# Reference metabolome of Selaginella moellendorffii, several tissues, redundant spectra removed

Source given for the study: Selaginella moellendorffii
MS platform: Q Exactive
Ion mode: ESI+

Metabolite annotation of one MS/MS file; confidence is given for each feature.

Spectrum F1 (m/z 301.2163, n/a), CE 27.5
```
283.2057; 1.000 C20H27O+ (loss of H2O)
199.1119; 0.811 C14H15O+
301.2167; 0.757 precursor
175.1119; 0.506 C12H15O+
241.1590; 0.494 C17H21O+ (loss of C3H8O)
213.1276; 0.381 C15H17O+ (loss of C5H12O)
189.1275; 0.377 C13H17O+
95.0862; 0.315 C7H11+
215.1432; 0.307 C15H19O+ (loss of C5H10O)
185.0964; 0.302 C13H13O+
227.1434; 0.243 C16H19O+ (loss of C4H10O)
171.0808; 0.240 C12H11O+
157.0647; 0.228 C11H9O+
201.1274; 0.202 C14H17O+
109.1015; 0.200 C8H13+
170.0962; 0.188
187.1120; 0.185 C13H15O+
147.0803; 0.178 C10H11O+
159.0804; 0.174 C11H11O+
133.0649; 0.155 C9H9O+
161.0962; 0.136 C11H13O+
186.0917; 0.124
173.0956; 0.113 C12H13O+
145.0650; 0.106 C10H9O+
81.0706; 0.091 C6H9+
67.0552; 0.084 C5H7+
218.1423; 0.083
55.0551; 0.082 C4H7+
```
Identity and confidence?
Likely formula C20H28O2 ([M+H]+, ion C20H29O2+).

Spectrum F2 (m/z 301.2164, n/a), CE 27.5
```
301.2167; 1.000 precursor
191.1066; 0.354 C12H15O2+
283.2058; 0.277 C20H27O+ (loss of H2O)
109.1016; 0.202 C8H13+
81.0707; 0.195 C6H9+
95.0860; 0.167 C7H11+
125.0600; 0.153 C7H9O2+
215.1434; 0.136 C15H19O+ (loss of C5H10O)
107.0860; 0.130 C8H11+
121.1015; 0.119 C9H13+
133.1013; 0.114 C10H13+
145.1015; 0.111 C11H13+
111.0442; 0.104 C6H7O2+
105.0703; 0.097 C8H9+
189.1276; 0.096 C13H17O+
93.0705; 0.095 C7H9+
227.1436; 0.095 C16H19O+ (loss of C4H10O)
123.1169; 0.090 C9H15+
175.1118; 0.087 C12H15O+
119.0859; 0.083 C9H11+
147.0804; 0.081 C10H11O+
123.0808; 0.073 C8H11O+
131.0857; 0.073 C10H11+
157.1014; 0.073 C12H13+
79.0549; 0.070 C6H7+
159.1173; 0.070 C12H15+
199.1489; 0.067 C15H19+
255.2109; 0.065 C19H27+ (loss of CH2O2)
```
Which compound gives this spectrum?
Composition C20H29O2+; not identified further.

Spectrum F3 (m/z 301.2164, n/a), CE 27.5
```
215.1432; 1.000 C15H19O+ (loss of C5H10O)
301.2176; 0.722 precursor
283.2054; 0.514 C20H27O+ (loss of H2O)
189.1276; 0.380 C13H17O+
186.0913; 0.236
241.1587; 0.207 C17H21O+ (loss of C3H8O)
149.0962; 0.197 C10H13O+
185.0958; 0.168 C13H13O+
173.0963; 0.166 C12H13O+
175.1120; 0.160 C12H15O+
199.1122; 0.158 C14H15O+
213.1274; 0.139 C15H17O+ (loss of C5H12O)
227.1432; 0.134 C16H19O+ (loss of C4H10O)
171.0804; 0.130 C12H11O+
147.0809; 0.102 C10H11O+
201.1273; 0.099 C14H17O+
160.0757; 0.092
95.0861; 0.077 C7H11+
187.1121; 0.077 C13H15O+
109.1017; 0.069 C8H13+
203.1445; 0.061
215.1215; 0.060
111.0810; 0.055 C7H11O+
131.0860; 0.053 C10H11+
67.0550; 0.052 C5H7+
159.0808; 0.052 C11H11O+
133.0647; 0.051 C9H9O+
187.0983; 0.049
```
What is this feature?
Composition C20H29O2+; not identified further.
Ranked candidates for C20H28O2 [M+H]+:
- Triptonoterpene, CC(C)c1ccc2c(c1O)CCC1C(C)(C)C(=O)CCC21C 10%
- totaral, CC(C)c1c(O)ccc2c1CCC1C(C)(C=O)CCCC21C 7%
- CC(C)c1cc2c(cc1O)C1(C)CCC(=O)C(C)(C)C1CC2 4%
- none of these 79%

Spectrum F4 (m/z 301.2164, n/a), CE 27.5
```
301.2167; 1.000 precursor
189.1275; 0.818 C13H17O+
283.2041; 0.663
175.1119; 0.644 C12H15O+
215.1431; 0.450 C15H19O+ (loss of C5H10O)
241.1586; 0.438 C17H21O+ (loss of C3H8O)
95.0862; 0.364 C7H11+
185.0959; 0.318 C13H13O+
147.0808; 0.271 C10H11O+
227.1428; 0.271 C16H19O+ (loss of C4H10O)
199.1119; 0.258 C14H15O+
201.1273; 0.238 C14H17O+
171.0804; 0.237 C12H11O+
187.1128; 0.229 C13H15O+
159.0806; 0.214 C11H11O+
170.0962; 0.207
109.1012; 0.202 C8H13+
218.1415; 0.198
149.0965; 0.193 C10H13O+
81.0706; 0.182 C6H9+
186.0918; 0.162
133.0649; 0.158 C9H9O+
213.1276; 0.157 C15H17O+ (loss of C5H12O)
135.1172; 0.144 C10H15+
161.0963; 0.135 C11H13O+
173.0964; 0.125 C12H13O+
69.0706; 0.119 C5H9+
203.1437; 0.097 C14H19O+ (loss of C6H10O)
```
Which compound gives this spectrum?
Composition C20H29O2+; not identified further.
Ranked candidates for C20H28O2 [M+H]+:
- Triptonoterpene, CC(C)c1ccc2c(c1O)CCC1C(C)(C)C(=O)CCC21C 10%
- totaral, CC(C)c1c(O)ccc2c1CCC1C(C)(C=O)CCCC21C 7%
- CC(C)c1cc2c(cc1O)C1(C)CCC(=O)C(C)(C)C1CC2 4%
- none of these 79%

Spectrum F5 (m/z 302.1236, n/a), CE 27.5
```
151.0755; 1.000 C9H11O2+
123.0807; 0.978 C8H11O+
81.0707; 0.706 C6H9+
95.0861; 0.537 C7H11+
187.0954; 0.382
186.0915; 0.189 C12H12NO+
284.1129; 0.189 C13H18NO6+ (loss of H2O)
88.0400; 0.178 C3H6NO2+
133.0649; 0.169 C9H9O+
302.1238; 0.165 precursor
70.0296; 0.161 C3H4NO+
219.1449; 0.137
188.1028; 0.122
141.0911; 0.105 C8H13O2+
79.0549; 0.086 C6H7+
161.0790; 0.084
160.0755; 0.079 C10H10NO+
256.1181; 0.074 C12H18NO5+ (loss of CH2O2)
105.0705; 0.072 C8H9+
134.0453; 0.064 C4H8NO4+
67.0551; 0.060 C5H7+
55.0189; 0.057 C3H3O+
169.0862; 0.057 C9H13O3+
218.1411; 0.046
99.0811; 0.044 C6H11O+
206.0813; 0.032
220.0972; 0.032
```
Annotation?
Likely formula C13H19NO7 ([M+H]+, ion C13H20NO7+). Likely class: Carboxylic acids and derivatives.

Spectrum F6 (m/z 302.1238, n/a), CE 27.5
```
123.0807; 1.000 C8H11O+
302.1242; 0.971 precursor
116.0710; 0.938 C5H10NO2+
105.0704; 0.868 C8H9+
81.0707; 0.847 C6H9+
88.0400; 0.842 C3H6NO2+
151.0756; 0.542 C9H11O2+
159.1129; 0.460
95.0861; 0.448 C7H11+
79.0551; 0.440 C6H7+
133.0651; 0.431 C9H9O+
215.0917; 0.409 C10H15O5+ (loss of C3H5NO2)
60.0454; 0.399 C2H6NO+
197.0810; 0.312 C10H13O4+
70.0660; 0.297 C4H8N+
72.0816; 0.297 C4H10N+
106.0505; 0.242 C3H8NO3+
55.0188; 0.226 C3H3O+
86.0971; 0.136 C5H12N+
123.0444; 0.135 C7H7O2+
256.1177; 0.133 C12H18NO5+ (loss of CH2O2)
107.0859; 0.121 C8H11+
284.1144; 0.112 C13H18NO6+ (loss of H2O)
187.1082; 0.105
84.0816; 0.089 C5H10N+
86.0606; 0.082 C4H8NO+
114.0918; 0.082 C6H12NO+
87.0559; 0.071
```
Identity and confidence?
Likely formula C13H19NO7 ([M+H]+, ion C13H20NO7+). Likely class: Carboxylic acids and derivatives.

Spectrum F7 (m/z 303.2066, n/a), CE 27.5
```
285.1959; 1.000 C18H25N2O+ (loss of H2O)
272.1646; 0.680 C17H22NO2+ (loss of CH5N)
303.2093; 0.468 precursor
257.1416; 0.124 C16H19NO2+•
215.1188; 0.113 C13H15N2O+ (loss of C5H12O)
164.1071; 0.103 C10H14NO+
107.0858; 0.090 C8H11+
257.2014; 0.079 C17H25N2+ (loss of CH2O2)
144.0809; 0.076 C10H10N+
158.0965; 0.073 C11H12N+
189.0790; 0.072
170.0963; 0.066 C12H12N+
188.0712; 0.066 C11H10NO2+
212.1440; 0.063 C15H18N+ (loss of C3H9NO2)
218.1410; 0.053
58.0660; 0.049 C3H8N+
121.0650; 0.048 C8H9O+
```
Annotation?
Likely formula C18H26N2O2 ([M+H]+, ion C18H27N2O2+).

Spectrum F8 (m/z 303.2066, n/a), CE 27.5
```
285.1961; 1.000 C18H25N2O+ (loss of H2O)
272.1645; 0.695 C17H22NO2+ (loss of CH5N)
303.2064; 0.454 precursor
257.1409; 0.118 C16H19NO2+•
164.1070; 0.083 C10H14NO+
189.0784; 0.078
215.1180; 0.075 C13H15N2O+ (loss of C5H12O)
107.0861; 0.068 C8H11+
218.1412; 0.065
212.1435; 0.053 C15H18N+ (loss of C3H9NO2)
158.0966; 0.048 C11H12N+
188.0706; 0.048 C11H10NO2+
121.0650; 0.040 C8H9O+
186.0913; 0.040 C12H12NO+
144.0806; 0.039
58.0659; 0.037
136.1122; 0.037
174.0912; 0.032
```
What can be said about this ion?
Likely formula C18H26N2O2 ([M+H]+, ion C18H27N2O2+).

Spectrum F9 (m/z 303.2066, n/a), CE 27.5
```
303.2066; 1.000 precursor
285.1961; 0.899 C18H25N2O+ (loss of H2O)
272.1646; 0.502 C17H22NO2+ (loss of CH5N)
215.1181; 0.133 C13H15N2O+ (loss of C5H12O)
164.1074; 0.126 C10H14NO+
107.0859; 0.110 C8H11+
257.1402; 0.098
174.0911; 0.074 C11H12NO+
189.0790; 0.072
218.1424; 0.070
121.0650; 0.069 C8H9O+
158.0963; 0.067 C11H12N+
188.0705; 0.063 C11H10NO2+
58.0660; 0.060 C3H8N+
186.0913; 0.059 C12H12NO+
93.0703; 0.057 C7H9+
144.0810; 0.056 C10H10N+
212.1435; 0.055 C15H18N+ (loss of C3H9NO2)
120.0809; 0.047 C8H10N+
136.1120; 0.046 C9H14N+
226.1590; 0.046 C16H20N+ (loss of C2H7NO2)
242.1537; 0.042 C16H20NO+ (loss of C2H7NO)
95.0862; 0.041 C7H11+
122.0965; 0.038 C8H12N+
172.0754; 0.038 C11H10NO+
197.1198; 0.038
170.0966; 0.037 C12H12N+
214.1235; 0.034
```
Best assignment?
Likely formula C18H26N2O2 ([M+H]+, ion C18H27N2O2+).

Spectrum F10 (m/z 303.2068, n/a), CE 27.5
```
186.0914; 1.000 C12H12NO+
303.2066; 0.965 precursor
218.1414; 0.421 C13H18N2O+•
187.0992; 0.415 C12H13NO+•
160.0757; 0.351 C10H10NO+
217.1344; 0.041 C13H17N2O+ (loss of C5H10O)
```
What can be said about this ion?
Composition C18H27N2O2+; not identified further.

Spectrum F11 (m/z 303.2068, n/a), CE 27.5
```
170.0965; 1.000 C12H12N+
303.2066; 0.964 precursor
202.1466; 0.468 C13H18N2+•
171.1043; 0.352 C12H13N+•
144.0809; 0.240 C10H10N+
201.1387; 0.036
```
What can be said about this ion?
Likely formula C18H26N2O2 ([M+H]+, ion C18H27N2O2+).

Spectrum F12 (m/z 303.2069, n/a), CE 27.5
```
303.2065; 1.000 precursor
271.1805; 0.982 C17H23N2O+ (loss of CH4O)
213.1385; 0.215 C14H17N2+ (loss of C4H10O2)
199.1232; 0.191 C13H15N2+
227.1545; 0.117 C15H19N2+ (loss of C3H8O2)
218.1411; 0.091
186.0912; 0.081 C12H12NO+
114.0916; 0.076 C6H12NO+
158.0967; 0.063 C11H12N+
187.0994; 0.061
215.1548; 0.052 C14H19N2+ (loss of C4H8O2)
170.0964; 0.049 C12H12N+
243.1495; 0.043 C15H19N2O+ (loss of C3H8O)
108.0812; 0.042 C7H10N+
144.0811; 0.042 C10H10N+
160.0758; 0.037
285.1961; 0.032
```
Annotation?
Likely formula C18H26N2O2 ([M+H]+, ion C18H27N2O2+).
